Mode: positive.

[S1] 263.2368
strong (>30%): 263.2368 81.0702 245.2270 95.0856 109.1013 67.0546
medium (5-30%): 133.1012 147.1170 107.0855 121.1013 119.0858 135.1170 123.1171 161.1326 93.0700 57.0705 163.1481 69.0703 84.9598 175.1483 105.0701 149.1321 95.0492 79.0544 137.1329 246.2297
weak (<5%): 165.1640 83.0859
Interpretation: The ion is C18H31O+. Likely class: Fatty Acyls. Eluted at 5.8 min.
Peaks: 57.0705 C4H9+ | 67.0546 C5H7+ | 69.0703 C5H9+ | 79.0544 C6H7+ | 81.0702 C6H9+ | 83.0859 C6H11+ | 93.0700 C7H9+ | 95.0492 C6H7O+ | 95.0856 C7H11+ | 105.0701 C8H9+ | 107.0855 C8H11+ | 109.1013 C8H13+ | 119.0858 C9H11+ | 121.1013 C9H13+ | 123.1171 C9H15+ | 133.1012 C10H13+ | 135.1170 C10H15+ | 137.1329 C10H17+ | 147.1170 C11H15+ | 149.1321 C11H17+ | 161.1326 C12H17+ | 163.1481 C12H19+ | 165.1640 C12H21+ loss of C6H10O | 175.1483 C13H19+ loss of C5H12O | 245.2270 C18H29+ loss of H2O | 263.2368 C18H31O+ (precursor)

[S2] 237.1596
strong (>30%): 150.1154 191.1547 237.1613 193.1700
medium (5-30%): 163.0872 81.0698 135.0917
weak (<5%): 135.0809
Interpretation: The ion is C13H21N2O2+. Eluted at 4.3 min.
Peaks: 81.0698 C6H9+ | 135.0809 C9H11O+ | 135.0917 C8H11N2+ | 150.1154 C9H14N2+• | 163.0872 C9H11N2O+ loss of C4H10O | 191.1547 C12H19N2+ loss of CH2O2 | 193.1700 C12H21N2+ loss of CO2 | 237.1613 C13H21N2O2+ (precursor)

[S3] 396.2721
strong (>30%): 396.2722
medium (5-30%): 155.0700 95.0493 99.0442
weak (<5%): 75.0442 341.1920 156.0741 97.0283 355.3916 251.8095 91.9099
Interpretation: The ion is C20H39NNaO5+. Another ion of the same compound would help confirm this. Eluted at 4.9 min.
Peaks: 75.0442 C3H7O2+ | 95.0493 C6H7O+ | 97.0283 C5H5O2+ | 99.0442 C5H7O2+ | 155.0700 C8H11O3+ | 396.2722 C20H39NNaO5+ (precursor)

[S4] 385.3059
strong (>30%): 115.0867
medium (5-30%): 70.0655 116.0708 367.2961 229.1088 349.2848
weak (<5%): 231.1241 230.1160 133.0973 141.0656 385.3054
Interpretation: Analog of FA 16:1 amide of ornithine; mass difference +15.9949, +O. Ion C21H41N2O4+, neutral C21H40N2O4. Reads as an extra oxygen (hydroxylated or oxidized form). The link is tentative. Eluted at 5.1 min.
Peaks: 70.0655 C4H8N+ | 115.0867 C5H11N2O+ | 116.0708 C5H10NO2+ | 133.0973 C5H13N2O2+ | 349.2848 C21H37N2O2+ loss of 2 H2O | 367.2961 C21H39N2O3+ loss of H2O | 385.3054 C21H41N2O4+ (precursor)

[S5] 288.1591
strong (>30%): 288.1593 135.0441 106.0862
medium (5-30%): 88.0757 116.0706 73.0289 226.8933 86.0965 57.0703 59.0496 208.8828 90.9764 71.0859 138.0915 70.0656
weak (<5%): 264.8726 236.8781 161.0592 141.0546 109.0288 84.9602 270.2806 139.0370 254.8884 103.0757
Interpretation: The ion is C17H22NO3+. Eluted at 5.2 min.
Ranked candidates for C17H21NO3 [M+H]+: 0.17 Piperanine, O=C(C=CCCc1ccc2c(c1)OCO2)N1CCCCC1 | 0.83 none of these
Peaks: 57.0703 C4H9+ | 59.0496 C3H7O+ | 70.0656 C4H8N+ | 71.0859 C5H11+ | 73.0289 C3H5O2+ | 86.0965 C5H12N+ | 88.0757 C4H10NO+ | 106.0862 C4H12NO2+ | 109.0288 C6H5O2+ | 116.0706 C5H10NO2+ | 135.0441 C8H7O2+ | 138.0915 C8H12NO+ | 141.0546 C7H9O3+ | 161.0592 C10H9O2+ | 288.1593 C17H22NO3+ (precursor)

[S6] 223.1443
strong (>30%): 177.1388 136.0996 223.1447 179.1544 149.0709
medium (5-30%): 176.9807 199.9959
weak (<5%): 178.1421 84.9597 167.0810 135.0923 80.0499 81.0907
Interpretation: The ion is C12H19N2O2+. Eluted at 4.0 min.
Peaks: 136.0996 C8H12N2+• | 149.0709 C8H9N2O+ loss of C4H10O | 167.0810 C8H11N2O2+ loss of C4H8 | 177.1388 C11H17N2+ loss of CH2O2 | 179.1544 C11H19N2+ loss of CO2 | 223.1447 C12H19N2O2+ (precursor)

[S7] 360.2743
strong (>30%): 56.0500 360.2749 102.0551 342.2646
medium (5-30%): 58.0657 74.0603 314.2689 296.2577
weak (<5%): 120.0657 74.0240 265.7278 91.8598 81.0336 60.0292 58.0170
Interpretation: Ion C19H38NO5+, likely [M+H]+ of C19H37NO5; structure open. Eluted at 4.8 min.
Peaks: 56.0500 C3H6N+ | 58.0657 C3H8N+ | 74.0240 C2H4NO2+ | 74.0603 C3H8NO+ | 81.0336 C5H5O+ | 102.0551 C4H8NO2+ | 120.0657 C4H10NO3+ | 296.2577 C18H34NO2+ loss of CH2O2 + H2O | 314.2689 C18H36NO3+ loss of CH2O2 | 342.2646 C19H36NO4+ loss of H2O | 360.2749 C19H38NO5+ (precursor)

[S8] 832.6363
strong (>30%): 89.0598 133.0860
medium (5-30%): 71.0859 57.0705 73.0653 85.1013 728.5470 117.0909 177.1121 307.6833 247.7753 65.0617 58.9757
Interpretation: Ion C42H90NO14+, likely [M+NH4]+ of C42H86O14; structure open. Eluted at 8.4 min.
Ranked candidates for C42H86O14 [M+NH4]+: 0.49 CCCCCCCCCCCCCCCCOCCOCCOCCOCCOCCOCCOCCOCCOCCOCCOCCOCCOCCO | 0.51 none of these
Peaks: 57.0705 C4H9+ | 71.0859 C5H11+ | 73.0653 C4H9O+ | 85.1013 C6H13+ | 89.0598 C4H9O2+ | 117.0909 C6H13O2+ | 133.0860 C6H13O3+ | 177.1121 C8H17O4+

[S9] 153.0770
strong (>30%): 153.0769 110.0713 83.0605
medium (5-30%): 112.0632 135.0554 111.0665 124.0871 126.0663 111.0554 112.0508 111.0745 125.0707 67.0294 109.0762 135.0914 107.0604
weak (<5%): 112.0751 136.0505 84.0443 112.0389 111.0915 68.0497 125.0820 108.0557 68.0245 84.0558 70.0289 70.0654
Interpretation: The ion is C6H9N4O+. Eluted at 11.7 min.
Peaks: 67.0294 C3H3N2+ loss of C3H6N2O | 68.0497 C4H6N+ loss of C2H3N3O | 83.0605 C4H7N2+ loss of C2H2N2O | 84.0443 C4H6NO+ loss of C2H3N3 | 108.0557 C5H6N3+ loss of CH3NO | 110.0713 C5H8N3+ loss of HNCO | 111.0554 C5H7N2O+ loss of CH2N2 | 111.0665 C4H7N4+ loss of C2H2O | 112.0508 C4H6N3O+ loss of C2H3N | 125.0820 C5H9N4+ loss of CO | 126.0663 C5H8N3O+ loss of HCN | 136.0505 C6H6N3O+ loss of NH3 | 153.0769 C6H9N4O+ (precursor)

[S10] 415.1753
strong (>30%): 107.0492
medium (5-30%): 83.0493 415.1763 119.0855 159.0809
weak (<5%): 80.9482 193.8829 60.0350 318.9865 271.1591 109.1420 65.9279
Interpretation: Tentative composition C23H27O7+. Another ion of the same compound would help confirm this. Eluted at 8.0 min.
Peaks: 83.0493 C5H7O+ | 107.0492 C7H7O+ | 119.0855 C9H11+ | 159.0809 C11H11O+ | 415.1763 C23H27O7+ (precursor)

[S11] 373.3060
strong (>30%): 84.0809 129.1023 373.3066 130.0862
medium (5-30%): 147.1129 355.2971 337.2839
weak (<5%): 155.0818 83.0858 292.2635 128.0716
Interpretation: Ion C20H41N2O4+, likely [M+H]+ of C20H40N2O4; structure open. Eluted at 4.9 min.
Ranked candidates for C20H40N2O4 [M+H]+: 0.12 3-hydroxytetradecanoyl lysine, CCCCCCCCCCCC(O)CC(=O)NC(CCCCN)C(=O)O (in silico) | 0.88 none of these
Peaks: 84.0809 C5H10N+ | 129.1023 C6H13N2O+ | 130.0862 C6H12NO2+ | 147.1129 C6H15N2O2+ | 355.2971 C20H39N2O3+ loss of H2O | 373.3066 C20H41N2O4+ (precursor)

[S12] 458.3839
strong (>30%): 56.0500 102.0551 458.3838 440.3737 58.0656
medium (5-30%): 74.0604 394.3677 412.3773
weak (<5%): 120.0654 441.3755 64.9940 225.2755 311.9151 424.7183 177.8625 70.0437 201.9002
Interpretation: Tentative composition C26H52NO5+. Eluted at 6.7 min.
Peaks: 56.0500 C3H6N+ | 58.0656 C3H8N+ | 74.0604 C3H8NO+ | 102.0551 C4H8NO2+ | 120.0654 C4H10NO3+ | 394.3677 C25H48NO2+ loss of CH2O2 + H2O | 440.3737 C26H50NO4+ loss of H2O | 458.3838 C26H52NO5+ (precursor)

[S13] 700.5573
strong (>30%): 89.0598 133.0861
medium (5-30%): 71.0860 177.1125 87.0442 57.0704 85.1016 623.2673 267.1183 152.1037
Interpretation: Ion C36H78NO11+, likely [M+NH4]+ of C36H74O11; structure open. Likely class: Organooxygen compounds. Eluted at 8.5 min.
Ranked candidates for C36H74O11 [M+NH4]+: 0.51 CCCCCCCCCCCCCCCCOCCOCCOCCOCCOCCOCCOCCOCCOCCOCCO | 0.49 none of these
Peaks: 57.0704 C4H9+ | 71.0860 C5H11+ | 85.1016 C6H13+ | 87.0442 C4H7O2+ | 89.0598 C4H9O2+ | 133.0861 C6H13O3+ | 177.1125 C8H17O4+

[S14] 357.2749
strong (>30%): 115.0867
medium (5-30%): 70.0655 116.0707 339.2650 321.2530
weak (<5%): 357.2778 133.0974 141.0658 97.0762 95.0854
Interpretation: Ion C19H37N2O4+, likely [M+H]+ of C19H36N2O4; structure open. Likely class: Carboxylic acids and derivatives. Eluted at 4.6 min.
Peaks: 70.0655 C4H8N+ | 115.0867 C5H11N2O+ | 116.0707 C5H10NO2+ | 321.2530 C19H33N2O2+ loss of 2 H2O | 339.2650 C19H35N2O3+ loss of H2O | 357.2778 C19H37N2O4+ (precursor)

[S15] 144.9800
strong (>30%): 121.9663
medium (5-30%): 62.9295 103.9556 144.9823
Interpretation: No annotation. Eluted at 8.9 min.

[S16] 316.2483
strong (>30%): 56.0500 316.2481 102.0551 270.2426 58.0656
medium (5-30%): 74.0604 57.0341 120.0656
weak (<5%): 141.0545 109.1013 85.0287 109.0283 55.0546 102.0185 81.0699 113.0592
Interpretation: The ion is C17H34NO4+. Eluted at 4.4 min.
Peaks: 56.0500 C3H6N+ | 57.0341 C3H5O+ | 58.0656 C3H8N+ | 74.0604 C3H8NO+ | 102.0551 C4H8NO2+ | 120.0656 C4H10NO3+ | 270.2426 C16H32NO2+ loss of CH2O2 | 316.2481 C17H34NO4+ (precursor)

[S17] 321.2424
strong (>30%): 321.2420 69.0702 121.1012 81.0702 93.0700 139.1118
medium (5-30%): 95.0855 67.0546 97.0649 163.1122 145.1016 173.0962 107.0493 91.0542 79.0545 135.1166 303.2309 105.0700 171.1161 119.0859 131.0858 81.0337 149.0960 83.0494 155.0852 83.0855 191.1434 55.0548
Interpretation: Level 3: related to FA 18:4 ethyl ester, with +O (+15.9949 Da). So [M+H]+ of C20H32O3. The link is tentative. Eluted at 5.8 min.
Peaks: 55.0548 C4H7+ | 67.0546 C5H7+ | 69.0702 C5H9+ | 79.0545 C6H7+ | 81.0702 C6H9+ | 83.0494 C5H7O+ | 83.0855 C6H11+ | 91.0542 C7H7+ | 93.0700 C7H9+ | 95.0855 C7H11+ | 97.0649 C6H9O+ | 105.0700 C8H9+ | 107.0493 C7H7O+ | 119.0859 C9H11+ | 121.1012 C9H13+ | 131.0858 C10H11+ | 135.1166 C10H15+ | 139.1118 C9H15O+ | 145.1016 C11H13+ | 149.0960 C10H13O+ | 163.1122 C11H15O+ | 171.1161 C13H15+ | 173.0962 C12H13O+ | 191.1434 C13H19O+ | 321.2420 C20H33O3+ (precursor)

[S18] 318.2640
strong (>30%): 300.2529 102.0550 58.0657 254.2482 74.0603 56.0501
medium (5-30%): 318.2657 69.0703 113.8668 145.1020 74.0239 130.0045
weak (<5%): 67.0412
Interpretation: Ion C17H36NO4+, likely [M+H]+ of C17H35NO4; structure open. Eluted at 4.3 min.
Peaks: 56.0501 C3H6N+ | 58.0657 C3H8N+ | 69.0703 C5H9+ | 74.0239 C2H4NO2+ | 74.0603 C3H8NO+ | 102.0550 C4H8NO2+ | 145.1020 C11H13+ | 254.2482 C16H32NO+ loss of CH2O2 + H2O | 300.2529 C17H34NO3+ loss of H2O | 318.2657 C17H36NO4+ (precursor)

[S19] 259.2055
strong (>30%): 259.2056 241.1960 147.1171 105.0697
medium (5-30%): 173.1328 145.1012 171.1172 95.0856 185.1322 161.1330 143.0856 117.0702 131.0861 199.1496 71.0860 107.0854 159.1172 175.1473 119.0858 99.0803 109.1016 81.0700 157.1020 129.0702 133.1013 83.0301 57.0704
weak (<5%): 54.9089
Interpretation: The ion is C18H27O+. Likely class: Fatty Acyls. Eluted at 4.4 min.
Peaks: 57.0704 C4H9+ | 71.0860 C5H11+ | 81.0700 C6H9+ | 95.0856 C7H11+ | 99.0803 C6H11O+ | 105.0697 C8H9+ | 107.0854 C8H11+ | 109.1016 C8H13+ | 117.0702 C9H9+ | 119.0858 C9H11+ | 129.0702 C10H9+ | 131.0861 C10H11+ | 133.1013 C10H13+ | 143.0856 C11H11+ | 145.1012 C11H13+ | 147.1171 C11H15+ | 157.1020 C12H13+ | 159.1172 C12H15+ | 161.1330 C12H17+ loss of C6H10O | 171.1172 C13H15+ loss of C5H12O | 173.1328 C13H17+ loss of C5H10O | 185.1322 C14H17+ loss of C4H10O | 241.1960 C18H25+ loss of H2O | 259.2056 C18H27O+ (precursor)

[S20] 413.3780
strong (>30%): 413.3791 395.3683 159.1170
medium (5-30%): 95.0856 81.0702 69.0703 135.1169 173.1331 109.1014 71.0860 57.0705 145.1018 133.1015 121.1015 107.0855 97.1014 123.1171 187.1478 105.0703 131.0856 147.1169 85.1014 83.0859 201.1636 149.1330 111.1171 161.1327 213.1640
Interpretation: The ion is C29H49O+. Eluted at 8.5 min.
Peaks: 57.0705 C4H9+ | 69.0703 C5H9+ | 71.0860 C5H11+ | 81.0702 C6H9+ | 83.0859 C6H11+ | 85.1014 C6H13+ | 95.0856 C7H11+ | 97.1014 C7H13+ | 105.0703 C8H9+ | 107.0855 C8H11+ | 109.1014 C8H13+ | 111.1171 C8H15+ | 121.1015 C9H13+ | 123.1171 C9H15+ | 131.0856 C10H11+ | 133.1015 C10H13+ | 135.1169 C10H15+ | 145.1018 C11H13+ | 147.1169 C11H15+ | 149.1330 C11H17+ | 159.1170 C12H15+ | 161.1327 C12H17+ | 173.1331 C13H17+ | 187.1478 C14H19+ | 201.1636 C15H21+ | 213.1640 C16H21+ | 395.3683 C29H47+ loss of H2O | 413.3791 C29H49O+ (precursor)

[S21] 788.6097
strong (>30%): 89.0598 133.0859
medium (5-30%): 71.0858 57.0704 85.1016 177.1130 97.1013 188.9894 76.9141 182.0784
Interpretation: Ion C40H86NO13+, likely [M+NH4]+ of C40H82O13; structure open. Likely class: Organooxygen compounds. Eluted at 8.4 min.
Ranked candidates for C40H82O13 [M+NH4]+: 0.48 CCCCCCCCCCCCCCCCOCCOCCOCCOCCOCCOCCOCCOCCOCCOCCOCCOCCO | 0.03 CCCCCCCCCCCCC(CC)COCCOCCOCCOCCOCCOCCOCCOCCOCCOCCOCCOCCO | 0.49 none of these
Peaks: 57.0704 C4H9+ | 71.0858 C5H11+ | 85.1016 C6H13+ | 89.0598 C4H9O2+ | 97.1013 C7H13+ | 133.0859 C6H13O3+ | 177.1130 C8H17O4+

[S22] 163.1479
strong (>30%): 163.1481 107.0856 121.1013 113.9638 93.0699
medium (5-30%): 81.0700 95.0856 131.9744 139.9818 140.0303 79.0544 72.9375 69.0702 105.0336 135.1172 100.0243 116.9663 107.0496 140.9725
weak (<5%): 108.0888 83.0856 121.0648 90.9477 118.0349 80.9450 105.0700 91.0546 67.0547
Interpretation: The ion is C12H19+. Eluted at 4.7 min.
Peaks: 67.0547 C5H7+ loss of C7H12 | 69.0702 C5H9+ loss of C7H10 | 79.0544 C6H7+ loss of C6H12 | 81.0700 C6H9+ loss of C6H10 | 83.0856 C6H11+ loss of C6H8 | 91.0546 C7H7+ loss of C5H12 | 93.0699 C7H9+ loss of C5H10 | 95.0856 C7H11+ loss of C5H8 | 105.0700 C8H9+ loss of C4H10 | 107.0856 C8H11+ loss of C4H8 | 121.1013 C9H13+ loss of C3H6 | 135.1172 C10H15+ loss of C2H4 | 163.1481 C12H19+ (precursor)

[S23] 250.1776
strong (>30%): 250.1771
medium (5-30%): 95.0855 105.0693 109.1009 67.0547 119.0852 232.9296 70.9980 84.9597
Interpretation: The ion is C13H25NNaO2+. Another ion of the same compound would help confirm this. Eluted at 4.7 min.
Peaks: 67.0547 C5H7+ | 95.0855 C7H11+ | 105.0693 C8H9+ | 109.1009 C8H13+ | 119.0852 C9H11+ | 250.1771 C13H25NNaO2+ (precursor)

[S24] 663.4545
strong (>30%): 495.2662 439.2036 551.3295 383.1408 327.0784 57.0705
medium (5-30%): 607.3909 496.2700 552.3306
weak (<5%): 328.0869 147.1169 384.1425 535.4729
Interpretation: The ion is C42H64O4P+. Likely class: Organic phosphoric acids and derivatives. Eluted at 10.6 min.
Peaks: 57.0705 C4H9+ | 327.0784 C18H16O4P+ | 383.1408 C22H24O4P+ | 439.2036 C26H32O4P+ | 495.2662 C30H40O4P+ | 551.3295 C34H48O4P+ | 607.3909 C38H56O4P+ loss of C4H8

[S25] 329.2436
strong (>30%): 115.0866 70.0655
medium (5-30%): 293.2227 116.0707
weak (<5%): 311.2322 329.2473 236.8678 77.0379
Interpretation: Ion C17H33N2O4+, likely [M+H]+ of C17H32N2O4; structure open. Likely class: Carboxylic acids and derivatives. Eluted at 4.0 min.
Peaks: 70.0655 C4H8N+ | 115.0866 C5H11N2O+ | 116.0707 C5H10NO2+ | 293.2227 C17H29N2O2+ loss of 2 H2O | 311.2322 C17H31N2O3+ loss of H2O | 329.2473 C17H33N2O4+ (precursor)

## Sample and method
Organism or sample type: Homo sapiens
Mass spectrometer: Q Exactive
Preparation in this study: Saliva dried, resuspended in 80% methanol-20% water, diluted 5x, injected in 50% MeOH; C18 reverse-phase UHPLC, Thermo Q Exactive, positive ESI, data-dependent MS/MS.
Time: 12:00 h
Material: saliva
Extract: 80% methanol
Dataset: SEED - Saliva Dataset
